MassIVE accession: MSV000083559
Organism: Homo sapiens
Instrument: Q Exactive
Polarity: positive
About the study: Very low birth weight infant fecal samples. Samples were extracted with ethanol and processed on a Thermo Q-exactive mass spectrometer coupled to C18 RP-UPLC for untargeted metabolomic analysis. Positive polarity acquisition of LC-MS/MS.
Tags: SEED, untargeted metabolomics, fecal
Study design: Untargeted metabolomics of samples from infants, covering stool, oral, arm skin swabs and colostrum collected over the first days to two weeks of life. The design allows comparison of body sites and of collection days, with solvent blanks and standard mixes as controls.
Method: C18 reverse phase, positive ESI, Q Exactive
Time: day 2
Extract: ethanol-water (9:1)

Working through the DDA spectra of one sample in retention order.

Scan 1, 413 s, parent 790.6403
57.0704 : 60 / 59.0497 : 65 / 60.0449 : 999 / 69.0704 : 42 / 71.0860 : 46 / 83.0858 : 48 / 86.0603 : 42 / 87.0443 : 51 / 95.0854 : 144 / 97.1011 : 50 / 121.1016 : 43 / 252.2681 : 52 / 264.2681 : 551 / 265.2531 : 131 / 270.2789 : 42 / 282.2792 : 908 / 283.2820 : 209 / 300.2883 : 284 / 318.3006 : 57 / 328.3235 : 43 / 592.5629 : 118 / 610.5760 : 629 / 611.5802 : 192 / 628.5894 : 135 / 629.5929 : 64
Likely formula C44H87NO10 ([M+H]+, ion C44H88NO10+). Confidence 0.98.
Fragment ions: 57.0704 C4H9+ | 59.0497 C3H7O+ | 60.0449 C2H6NO+ | 69.0704 C5H9+ | 71.0860 C5H11+ | 83.0858 C6H11+ | 86.0603 C4H8NO+ | 87.0443 C4H7O2+ | 95.0854 C7H11+ | 97.1011 C7H13+ | 121.1016 C9H13+ | 252.2681 C17H34N+ | 264.2681 C18H34N+ | 265.2531 C18H33O+ | 270.2789 C17H36NO+ | 282.2792 C18H36NO+ | 300.2883 C18H38NO2+ | 318.3006 C18H40NO3+ | 328.3235 C20H42NO2+ | 592.5629 C38H74NO3+ | 610.5760 C38H76NO4+ | 628.5894 C38H78NO5+

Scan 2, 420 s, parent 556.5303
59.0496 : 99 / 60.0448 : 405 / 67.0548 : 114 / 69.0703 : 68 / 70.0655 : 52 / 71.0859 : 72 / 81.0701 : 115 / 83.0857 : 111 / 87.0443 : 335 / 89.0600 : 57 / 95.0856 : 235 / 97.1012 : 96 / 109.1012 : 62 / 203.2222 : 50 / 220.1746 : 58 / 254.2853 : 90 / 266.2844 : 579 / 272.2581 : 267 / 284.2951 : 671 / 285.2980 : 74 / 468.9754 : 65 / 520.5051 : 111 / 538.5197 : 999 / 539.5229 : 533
Likely formula C34H69NO4 ([M+H]+, ion C34H70NO4+). Confidence 0.96.
Fragment ions: 59.0496 C3H7O+ | 60.0448 C2H6NO+ | 67.0548 C5H7+ | 69.0703 C5H9+ | 70.0655 C4H8N+ | 71.0859 C5H11+ | 81.0701 C6H9+ | 83.0857 C6H11+ | 87.0443 C4H7O2+ | 95.0856 C7H11+ | 97.1012 C7H13+ | 109.1012 C8H13+ | 254.2853 C17H36N+ | 266.2844 C18H36N+ | 272.2581 C16H34NO2+ | 284.2951 C18H38NO+ | 520.5051 C34H66NO2+ (2 H2O lost) | 538.5197 C34H68NO3+ (H2O lost)

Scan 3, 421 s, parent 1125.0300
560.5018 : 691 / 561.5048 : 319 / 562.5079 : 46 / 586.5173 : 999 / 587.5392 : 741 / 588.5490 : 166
Not annotated.

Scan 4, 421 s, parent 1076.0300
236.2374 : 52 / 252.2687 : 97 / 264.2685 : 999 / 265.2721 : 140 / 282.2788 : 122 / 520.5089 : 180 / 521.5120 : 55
The ion is C68H135N2O6+. Class: Sphingolipids. Confidence 1.00.
Fragment ions: 236.2374 C16H30N+ | 252.2687 C17H34N+ | 264.2685 C18H34N+ | 282.2788 C18H36NO+

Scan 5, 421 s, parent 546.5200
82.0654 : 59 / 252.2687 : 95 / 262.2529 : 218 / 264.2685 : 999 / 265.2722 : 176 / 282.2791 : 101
Likely formula C36H69NO3 ([M+H-H2O]+, ion C36H68NO2+). Confidence 0.99.
Fragment ions: 82.0654 C5H8N+ | 252.2687 C17H34N+ | 262.2529 C18H32N+ | 264.2685 C18H34N+ | 282.2791 C18H36NO+

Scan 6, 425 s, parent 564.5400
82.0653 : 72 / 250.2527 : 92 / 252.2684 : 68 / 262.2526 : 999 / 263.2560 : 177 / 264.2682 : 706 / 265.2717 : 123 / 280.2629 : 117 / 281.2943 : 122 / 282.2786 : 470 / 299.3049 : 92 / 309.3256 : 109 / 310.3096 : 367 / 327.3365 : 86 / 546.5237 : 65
Likely formula C36H69NO3 ([M+H]+, ion C36H70NO3+). Confidence 0.96.
Fragment ions: 82.0653 C5H8N+ | 250.2527 C17H32N+ | 252.2684 C17H34N+ | 262.2526 C18H32N+ | 264.2682 C18H34N+ | 280.2629 C18H34NO+ | 282.2786 C18H36NO+ | 310.3096 C20H40NO+ | 546.5237 C36H68NO2+ (H2O lost)

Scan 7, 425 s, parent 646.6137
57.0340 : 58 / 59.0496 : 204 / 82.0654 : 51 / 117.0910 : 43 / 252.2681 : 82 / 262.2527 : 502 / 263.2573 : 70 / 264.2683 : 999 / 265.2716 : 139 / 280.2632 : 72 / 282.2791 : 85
Lipid: Cer 42:3;O2 (C42H79NO3, [M+H]+).
Fragment ions: 57.0340 C3H5O+ | 59.0496 C3H7O+ | 82.0654 C5H8N+ | 117.0910 C6H13O2+ | 252.2681 C17H34N+ | 262.2527 C18H32N+ | 264.2683 C18H34N+ | 280.2632 C18H34NO+ | 282.2791 C18H36NO+

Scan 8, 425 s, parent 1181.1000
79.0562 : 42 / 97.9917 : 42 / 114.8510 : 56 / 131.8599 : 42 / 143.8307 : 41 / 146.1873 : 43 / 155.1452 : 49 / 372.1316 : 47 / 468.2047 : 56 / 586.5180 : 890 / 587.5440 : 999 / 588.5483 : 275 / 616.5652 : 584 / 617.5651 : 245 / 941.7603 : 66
No confident match or formula.
